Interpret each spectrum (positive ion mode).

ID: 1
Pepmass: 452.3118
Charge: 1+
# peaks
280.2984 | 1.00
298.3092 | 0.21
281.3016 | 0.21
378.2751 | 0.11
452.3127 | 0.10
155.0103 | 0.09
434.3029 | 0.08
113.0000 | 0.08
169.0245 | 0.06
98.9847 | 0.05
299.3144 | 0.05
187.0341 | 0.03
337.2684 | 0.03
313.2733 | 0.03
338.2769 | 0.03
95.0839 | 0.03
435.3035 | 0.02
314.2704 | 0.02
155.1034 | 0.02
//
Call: C22H47NO6P+; most likely C22H46NO6P as [M+H]+. No structure assigned. Likely class: Glycerophospholipids. Eluted at 385 s.
Peak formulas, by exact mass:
- 452.3127 C22H47NO6P+ precursor
- 434.3029 C22H45NO5P+ (H2O lost)
- 378.2751 C19H41NO4P+ (C3H6O2 lost)
- 298.3092 C19H40NO+
- 280.2984 C19H38N+
- 169.0245 C4H10O5P+
- 155.0103 C3H8O5P+
- 113.0000 CH6O4P+
- 98.9847 H4O4P+

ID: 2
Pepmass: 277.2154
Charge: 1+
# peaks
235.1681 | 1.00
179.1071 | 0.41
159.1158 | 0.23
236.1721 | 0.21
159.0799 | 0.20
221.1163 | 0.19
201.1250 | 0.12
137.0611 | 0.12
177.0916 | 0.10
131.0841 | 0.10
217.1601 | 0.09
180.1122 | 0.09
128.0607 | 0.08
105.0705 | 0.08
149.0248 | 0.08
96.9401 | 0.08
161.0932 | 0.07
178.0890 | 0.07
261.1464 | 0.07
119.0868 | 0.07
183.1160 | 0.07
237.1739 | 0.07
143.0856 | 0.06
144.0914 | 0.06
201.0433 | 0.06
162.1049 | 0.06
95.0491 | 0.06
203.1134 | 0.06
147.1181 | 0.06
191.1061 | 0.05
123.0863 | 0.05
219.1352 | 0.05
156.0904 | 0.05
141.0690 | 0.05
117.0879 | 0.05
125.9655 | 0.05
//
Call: The ion is C18H29O2+. Eluted at 390 s.
Peak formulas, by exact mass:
- 235.1681 C15H23O2+ (C3H6 lost)
- 191.1061 C12H15O2+ (C6H14 lost)
- 179.1071 C11H15O2+ (C7H14 lost)
- 177.0916 C11H13O2+
- 159.1158 C12H15+
- 143.0856 C11H11+
- 141.0690 C11H9+
- 131.0841 C10H11+
- 105.0705 C8H9+
- 95.0491 C6H7O+

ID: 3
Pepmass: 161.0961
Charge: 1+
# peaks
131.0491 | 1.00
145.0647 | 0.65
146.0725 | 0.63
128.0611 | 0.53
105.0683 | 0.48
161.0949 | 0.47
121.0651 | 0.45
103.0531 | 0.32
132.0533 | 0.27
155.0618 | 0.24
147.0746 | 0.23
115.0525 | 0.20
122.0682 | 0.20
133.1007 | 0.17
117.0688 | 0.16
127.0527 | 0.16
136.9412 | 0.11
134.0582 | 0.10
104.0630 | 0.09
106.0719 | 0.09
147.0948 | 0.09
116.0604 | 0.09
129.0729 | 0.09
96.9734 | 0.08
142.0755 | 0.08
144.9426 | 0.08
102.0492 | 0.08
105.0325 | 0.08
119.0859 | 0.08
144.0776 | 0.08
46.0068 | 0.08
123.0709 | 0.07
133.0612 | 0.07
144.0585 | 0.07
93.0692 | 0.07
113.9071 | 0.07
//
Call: The ion is C11H13O+. Eluted at 391 s.
Peak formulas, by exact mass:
- 161.0949 C11H13O+ precursor
- 146.0725 C10H10O+•
- 145.0647 C10H9O+ (CH4 lost)
- 133.1007 C10H13+ (CO lost)
- 131.0491 C9H7O+ (C2H6 lost)
- 128.0611 C10H8+•
- 127.0527 C10H7+ (CH6O lost)
- 121.0651 C8H9O+ (C3H4 lost)
- 119.0859 C9H11+ (C2H2O lost)
- 117.0688 C9H9+ (C2H4O lost)
- 105.0683 C8H9+ (C3H4O lost)
- 105.0325 C7H5O+ (C4H8 lost)
- 103.0531 C8H7+ (C3H6O lost)
- 93.0692 C7H9+ (C4H4O lost)

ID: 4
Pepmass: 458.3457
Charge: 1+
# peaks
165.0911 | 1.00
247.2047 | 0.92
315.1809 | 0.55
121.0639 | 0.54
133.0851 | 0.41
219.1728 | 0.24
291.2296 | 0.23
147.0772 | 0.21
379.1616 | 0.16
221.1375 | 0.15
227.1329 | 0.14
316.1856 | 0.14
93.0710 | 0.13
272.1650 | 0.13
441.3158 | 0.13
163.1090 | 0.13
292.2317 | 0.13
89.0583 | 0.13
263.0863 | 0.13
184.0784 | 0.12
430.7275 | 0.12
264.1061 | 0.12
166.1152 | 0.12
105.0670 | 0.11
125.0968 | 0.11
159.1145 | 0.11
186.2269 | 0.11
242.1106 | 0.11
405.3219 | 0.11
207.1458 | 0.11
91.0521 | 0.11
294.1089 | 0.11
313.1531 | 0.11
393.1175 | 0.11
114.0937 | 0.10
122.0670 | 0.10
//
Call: The ion is C25H48NO6+. Eluted at 413 s.
Possible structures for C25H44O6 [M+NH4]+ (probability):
- CCCCCCCCCc1ccc(OCCOCCOCCOCCOCCO)cc1: 0.39
- CCCCCCCCCc1ccccc1OCCOCCOCCOCCOCCO: 0.03
- other: 0.58
Peak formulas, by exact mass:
- 315.1809 C16H27O6+
- 247.2047 C17H27O+
- 219.1728 C15H23O+
- 165.0911 C10H13O2+
- 125.0968 C8H13O+
- 121.0639 C8H9O+

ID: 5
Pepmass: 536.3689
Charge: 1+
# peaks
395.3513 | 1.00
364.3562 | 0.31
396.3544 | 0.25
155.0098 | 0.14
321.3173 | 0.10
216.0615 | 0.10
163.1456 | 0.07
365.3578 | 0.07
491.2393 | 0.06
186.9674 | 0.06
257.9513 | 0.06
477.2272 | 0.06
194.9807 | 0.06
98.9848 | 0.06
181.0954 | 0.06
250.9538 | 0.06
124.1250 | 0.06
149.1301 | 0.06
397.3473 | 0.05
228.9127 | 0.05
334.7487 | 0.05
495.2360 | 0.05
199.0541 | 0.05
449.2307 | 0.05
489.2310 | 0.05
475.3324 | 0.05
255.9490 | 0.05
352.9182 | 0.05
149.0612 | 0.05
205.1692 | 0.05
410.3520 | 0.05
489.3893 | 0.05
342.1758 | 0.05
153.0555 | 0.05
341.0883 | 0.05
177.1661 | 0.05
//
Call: LPE 22:1, C27H54NO7P, [M+H]+; lysophosphatidylethanolamine by its class-specific fragments. Eluted at 467 s.
Peak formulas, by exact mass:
- 395.3513 C25H47O3+
- 364.3562 C24H46NO+
- 216.0615 C5H15NO6P+
- 155.0098 C3H8O5P+
- 98.9848 H4O4P+

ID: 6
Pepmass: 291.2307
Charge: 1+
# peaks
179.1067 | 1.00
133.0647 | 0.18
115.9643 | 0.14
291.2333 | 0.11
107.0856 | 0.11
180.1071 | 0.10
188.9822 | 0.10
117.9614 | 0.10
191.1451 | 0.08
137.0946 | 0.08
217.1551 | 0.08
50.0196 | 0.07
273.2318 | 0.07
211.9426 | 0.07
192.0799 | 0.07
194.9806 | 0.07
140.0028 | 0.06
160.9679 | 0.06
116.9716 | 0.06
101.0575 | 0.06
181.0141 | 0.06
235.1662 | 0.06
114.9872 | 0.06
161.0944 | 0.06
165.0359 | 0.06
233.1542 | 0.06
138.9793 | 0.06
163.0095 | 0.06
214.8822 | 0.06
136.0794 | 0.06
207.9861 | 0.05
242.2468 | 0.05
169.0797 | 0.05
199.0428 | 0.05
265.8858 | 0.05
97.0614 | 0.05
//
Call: The ion is C19H31O2+. Eluted at 482 s.
Peak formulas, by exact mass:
- 291.2333 C19H31O2+ precursor
- 233.1542 C15H21O2+ (C4H10 lost)
- 179.1067 C11H15O2+
- 161.0944 C11H13O+
- 137.0946 C9H13O+
- 133.0647 C9H9O+
- 107.0856 C8H11+

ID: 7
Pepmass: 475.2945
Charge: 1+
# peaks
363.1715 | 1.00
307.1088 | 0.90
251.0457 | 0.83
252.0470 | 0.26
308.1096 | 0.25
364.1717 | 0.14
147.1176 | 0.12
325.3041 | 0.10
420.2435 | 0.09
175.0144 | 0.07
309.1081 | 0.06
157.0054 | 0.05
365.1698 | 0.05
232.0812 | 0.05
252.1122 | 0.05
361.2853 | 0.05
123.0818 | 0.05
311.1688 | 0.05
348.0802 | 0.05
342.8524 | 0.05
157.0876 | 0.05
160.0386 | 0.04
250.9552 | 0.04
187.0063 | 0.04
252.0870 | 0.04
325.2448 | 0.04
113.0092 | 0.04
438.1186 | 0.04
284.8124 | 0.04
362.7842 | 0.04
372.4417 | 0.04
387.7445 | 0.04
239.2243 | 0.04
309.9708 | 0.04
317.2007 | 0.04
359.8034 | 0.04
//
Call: C28H44O4P+; most likely C28H43O4P as [M+H]+. No structure assigned. Likely class: Organic phosphoric acids and derivatives. Eluted at 500 s.
Possible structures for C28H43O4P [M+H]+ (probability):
- bis(2,4-ditert-butylphenyl) hydrogen phosphate, CC(C)(C)c1ccc(OP(=O)(O)Oc2ccc(C(C)(C)C)cc2C(C)(C)C)c(C(C)(C)C)c1: 0.58
- other: 0.42
Peak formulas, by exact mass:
- 363.1715 C20H28O4P+
- 307.1088 C16H20O4P+
- 251.0457 C12H12O4P+
- 175.0144 C6H8O4P+
- 157.0054 C6H6O3P+

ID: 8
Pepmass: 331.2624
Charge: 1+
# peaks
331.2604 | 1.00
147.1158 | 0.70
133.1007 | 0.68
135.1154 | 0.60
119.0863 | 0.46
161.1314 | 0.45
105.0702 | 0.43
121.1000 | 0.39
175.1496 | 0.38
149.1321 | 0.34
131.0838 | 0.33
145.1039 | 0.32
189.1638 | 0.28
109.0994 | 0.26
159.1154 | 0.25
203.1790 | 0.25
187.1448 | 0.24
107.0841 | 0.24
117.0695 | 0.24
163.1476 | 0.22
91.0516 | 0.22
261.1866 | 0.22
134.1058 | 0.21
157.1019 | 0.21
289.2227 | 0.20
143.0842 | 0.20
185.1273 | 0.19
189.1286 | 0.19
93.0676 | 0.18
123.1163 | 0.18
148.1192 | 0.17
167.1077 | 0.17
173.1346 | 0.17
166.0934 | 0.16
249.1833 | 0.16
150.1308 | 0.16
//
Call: The ion is C22H35O2+. Eluted at 530 s.
Peak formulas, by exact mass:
- 331.2604 C22H35O2+ precursor
- 249.1833 C16H25O2+ (C6H10 lost)
- 203.1790 C15H23+
- 189.1638 C14H21+
- 163.1476 C12H19+
- 161.1314 C12H17+
- 159.1154 C12H15+
- 149.1321 C11H17+
- 147.1158 C11H15+
- 143.0842 C11H11+
- 135.1154 C10H15+
- 133.1007 C10H13+
- 123.1163 C9H15+
- 121.1000 C9H13+
- 117.0695 C9H9+
- 107.0841 C8H11+
- 105.0702 C8H9+

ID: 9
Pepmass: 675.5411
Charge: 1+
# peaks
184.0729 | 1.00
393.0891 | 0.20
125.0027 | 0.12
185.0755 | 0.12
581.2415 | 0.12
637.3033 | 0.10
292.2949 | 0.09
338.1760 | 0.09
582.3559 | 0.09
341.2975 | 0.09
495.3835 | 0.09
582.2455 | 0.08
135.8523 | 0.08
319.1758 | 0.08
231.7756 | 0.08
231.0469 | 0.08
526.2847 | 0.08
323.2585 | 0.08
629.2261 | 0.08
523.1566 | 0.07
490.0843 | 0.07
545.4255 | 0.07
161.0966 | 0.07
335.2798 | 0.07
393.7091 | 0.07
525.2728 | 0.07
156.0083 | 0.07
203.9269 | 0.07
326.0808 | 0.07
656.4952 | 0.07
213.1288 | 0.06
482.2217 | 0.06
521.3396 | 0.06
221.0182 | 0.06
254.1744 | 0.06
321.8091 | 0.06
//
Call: Fragments are those of a sphingomyelin. Mass fits SM 32:1;O2, C37H75N2O6P, as [M+H]+. Only the total of carbons and double bonds is known. Eluted at 589 s.
Peak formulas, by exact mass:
- 319.1758 C14H28N2O4P+
- 254.1744 C14H24NO3+
- 184.0729 C5H15NO4P+
- 161.0966 C11H13O+

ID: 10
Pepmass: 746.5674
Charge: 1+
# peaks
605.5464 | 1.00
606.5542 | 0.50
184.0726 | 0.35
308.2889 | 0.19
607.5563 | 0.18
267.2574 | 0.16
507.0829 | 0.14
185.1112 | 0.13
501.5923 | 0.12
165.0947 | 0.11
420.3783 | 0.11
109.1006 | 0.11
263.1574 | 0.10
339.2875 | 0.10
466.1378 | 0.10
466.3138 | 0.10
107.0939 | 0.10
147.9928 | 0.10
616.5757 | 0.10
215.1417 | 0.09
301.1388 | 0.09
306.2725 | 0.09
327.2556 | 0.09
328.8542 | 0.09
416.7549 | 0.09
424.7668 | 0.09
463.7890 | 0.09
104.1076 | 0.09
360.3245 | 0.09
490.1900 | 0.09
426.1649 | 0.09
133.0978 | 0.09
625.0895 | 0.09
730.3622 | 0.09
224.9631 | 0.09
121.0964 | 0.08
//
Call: The ion is C41H81NO8P+. Eluted at 630 s.
Peak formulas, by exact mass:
- 616.5757 C37H79NO3P+
- 606.5542 C35H77NO4P+
- 605.5464 C39H73O4+
- 360.3245 C24H42NO+
- 339.2875 C21H39O3+
- 301.1388 C11H26O7P+
- 215.1417 C15H19O+
- 184.0726 C5H15NO4P+
- 109.1006 C8H13+
- 104.1076 C5H14NO+

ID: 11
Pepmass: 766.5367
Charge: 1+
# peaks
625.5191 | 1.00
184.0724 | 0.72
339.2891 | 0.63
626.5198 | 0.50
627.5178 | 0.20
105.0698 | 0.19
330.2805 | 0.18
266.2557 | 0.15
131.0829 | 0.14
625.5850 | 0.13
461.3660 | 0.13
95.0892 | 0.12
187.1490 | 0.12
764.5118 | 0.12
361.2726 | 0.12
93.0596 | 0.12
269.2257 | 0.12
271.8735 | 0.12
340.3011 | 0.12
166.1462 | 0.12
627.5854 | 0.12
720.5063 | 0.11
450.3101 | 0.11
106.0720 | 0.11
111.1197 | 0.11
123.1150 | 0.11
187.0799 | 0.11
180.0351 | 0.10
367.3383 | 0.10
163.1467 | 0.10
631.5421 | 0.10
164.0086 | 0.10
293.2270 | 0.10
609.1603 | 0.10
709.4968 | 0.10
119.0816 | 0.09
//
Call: The ion is C43H77NO8P+. Likely class: Glycerophospholipids. Eluted at 724 s.
Peak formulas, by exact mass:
- 720.5063 C42H73O7P+•
- 625.5191 C41H69O4+
- 450.3101 C26H45NO3P+
- 361.2726 C23H37O3+
- 340.3011 C24H38N+
- 339.2891 C21H39O3+
- 293.2270 C22H29+
- 269.2257 C20H29+
- 184.0724 C5H15NO4P+
- 163.1467 C12H19+
- 105.0698 C8H9+

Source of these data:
Source: Homo sapiens
MS platform: maXis
Material: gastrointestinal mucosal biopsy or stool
Method: organic extract, maXis
Dataset: Human dataset
Tags: Human, Gastrointestinal tract
